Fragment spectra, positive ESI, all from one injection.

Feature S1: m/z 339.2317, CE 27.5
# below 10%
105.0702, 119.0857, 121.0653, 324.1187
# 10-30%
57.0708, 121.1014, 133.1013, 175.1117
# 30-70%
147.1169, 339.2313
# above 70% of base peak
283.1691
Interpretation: Composition C23H31O2+; not identified further. (p = 0.92).
Fragment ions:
- m/z 57.0708 C4H9+
- m/z 105.0702 C8H9+
- m/z 119.0857 C9H11+
- m/z 121.1014 C9H13+
- m/z 133.1013 C10H13+
- m/z 147.1169 C11H15+
- m/z 175.1117 C12H15O+
- m/z 283.1691 C19H23O2+ loss of C4H8
- m/z 339.2313 C23H31O2+ precursor

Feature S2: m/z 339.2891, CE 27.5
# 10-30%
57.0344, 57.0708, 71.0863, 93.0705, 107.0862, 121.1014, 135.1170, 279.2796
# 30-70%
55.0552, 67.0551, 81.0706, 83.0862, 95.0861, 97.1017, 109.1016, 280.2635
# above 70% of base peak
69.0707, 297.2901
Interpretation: No confident match or formula.

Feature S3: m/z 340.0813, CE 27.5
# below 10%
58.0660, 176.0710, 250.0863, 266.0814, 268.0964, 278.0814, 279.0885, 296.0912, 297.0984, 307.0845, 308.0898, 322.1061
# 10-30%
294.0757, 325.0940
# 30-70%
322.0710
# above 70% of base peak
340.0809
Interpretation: Likely formula C18H13NO6 ([M+H]+, ion C18H14NO6+). (p = 0.94).
Fragment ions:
- m/z 176.0710 C10H10NO2+
- m/z 250.0863 C16H12NO2+ loss of C2H2O4
- m/z 266.0814 C16H12NO3+ loss of C2H2O3
- m/z 268.0964 C16H14NO3+ loss of C2O3
- m/z 278.0814 C17H12NO3+ loss of CH2O3
- m/z 294.0757 C17H12NO4+ loss of CH2O2
- m/z 296.0912 C17H14NO4+ loss of CO2
- m/z 322.0710 C18H12NO5+ loss of H2O
- m/z 340.0809 C18H14NO6+ precursor

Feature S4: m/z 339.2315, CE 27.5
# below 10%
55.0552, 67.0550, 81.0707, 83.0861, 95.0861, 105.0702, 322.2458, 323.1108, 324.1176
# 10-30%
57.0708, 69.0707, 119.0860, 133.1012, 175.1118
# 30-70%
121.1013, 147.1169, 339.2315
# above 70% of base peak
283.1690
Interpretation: Composition C23H31O2+; not identified further. (p = 0.92).
Fragment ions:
- m/z 55.0552 C4H7+
- m/z 57.0708 C4H9+
- m/z 67.0550 C5H7+
- m/z 69.0707 C5H9+
- m/z 81.0707 C6H9+
- m/z 83.0861 C6H11+
- m/z 95.0861 C7H11+
- m/z 105.0702 C8H9+
- m/z 119.0860 C9H11+
- m/z 121.1013 C9H13+
- m/z 133.1012 C10H13+
- m/z 147.1169 C11H15+
- m/z 175.1118 C12H15O+
- m/z 283.1690 C19H23O2+ loss of C4H8
- m/z 339.2315 C23H31O2+ precursor

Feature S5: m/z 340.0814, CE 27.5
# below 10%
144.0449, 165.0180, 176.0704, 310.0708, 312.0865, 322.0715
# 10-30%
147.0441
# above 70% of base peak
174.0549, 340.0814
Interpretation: Likely formula C18H13NO6 ([M+H]+, ion C18H14NO6+). Class: Isoquinolines and derivatives. (p = 0.99).
Fragment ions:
- m/z 144.0449 C9H6NO+
- m/z 147.0441 C9H7O2+
- m/z 165.0180 C8H5O4+
- m/z 174.0549 C10H8NO2+
- m/z 176.0704 C10H10NO2+
- m/z 310.0708 C17H12NO5+ loss of CH2O
- m/z 312.0865 C17H14NO5+ loss of CO
- m/z 322.0715 C18H12NO5+ loss of H2O
- m/z 340.0814 C18H14NO6+ precursor
Structure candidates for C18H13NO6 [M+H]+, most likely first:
- O=C(C1=NCCc2cc3c(cc21)OCO3)c1ccc2c(c1O)OCO2 (in silico): 12%
- O=C(C1=NCCc2cc3c(cc21)OCO3)c1cc2c(cc1O)OCO2 (in silico): 6%
- not listed: 82%

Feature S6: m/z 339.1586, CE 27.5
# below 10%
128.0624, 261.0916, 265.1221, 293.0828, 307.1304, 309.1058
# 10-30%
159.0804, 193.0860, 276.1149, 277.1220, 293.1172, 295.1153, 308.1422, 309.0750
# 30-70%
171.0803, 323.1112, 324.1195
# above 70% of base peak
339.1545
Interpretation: Unknown.

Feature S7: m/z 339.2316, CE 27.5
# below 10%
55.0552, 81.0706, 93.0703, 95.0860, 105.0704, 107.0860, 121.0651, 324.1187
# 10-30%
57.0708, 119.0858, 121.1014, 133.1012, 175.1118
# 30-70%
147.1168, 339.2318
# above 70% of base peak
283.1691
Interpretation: Composition C23H31O2+; not identified further. (p = 0.92).
Fragment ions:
- m/z 57.0708 C4H9+
- m/z 81.0706 C6H9+
- m/z 95.0860 C7H11+
- m/z 105.0704 C8H9+
- m/z 119.0858 C9H11+
- m/z 121.0651 C8H9O+
- m/z 121.1014 C9H13+
- m/z 133.1012 C10H13+
- m/z 147.1168 C11H15+
- m/z 175.1118 C12H15O+
- m/z 283.1691 C19H23O2+ loss of C4H8
- m/z 339.2318 C23H31O2+ precursor

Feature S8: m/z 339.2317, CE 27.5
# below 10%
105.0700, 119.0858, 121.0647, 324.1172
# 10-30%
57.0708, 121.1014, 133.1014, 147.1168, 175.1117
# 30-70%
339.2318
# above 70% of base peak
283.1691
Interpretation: Composition C23H31O2+; not identified further. (p = 0.92).
Fragment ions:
- m/z 57.0708 C4H9+
- m/z 105.0700 C8H9+
- m/z 119.0858 C9H11+
- m/z 121.0647 C8H9O+
- m/z 121.1014 C9H13+
- m/z 133.1014 C10H13+
- m/z 147.1168 C11H15+
- m/z 175.1117 C12H15O+
- m/z 283.1691 C19H23O2+ loss of C4H8
- m/z 339.2318 C23H31O2+ precursor

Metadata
Study organism: Coptis chinensis
MS platform: Q Exactive
Dataset: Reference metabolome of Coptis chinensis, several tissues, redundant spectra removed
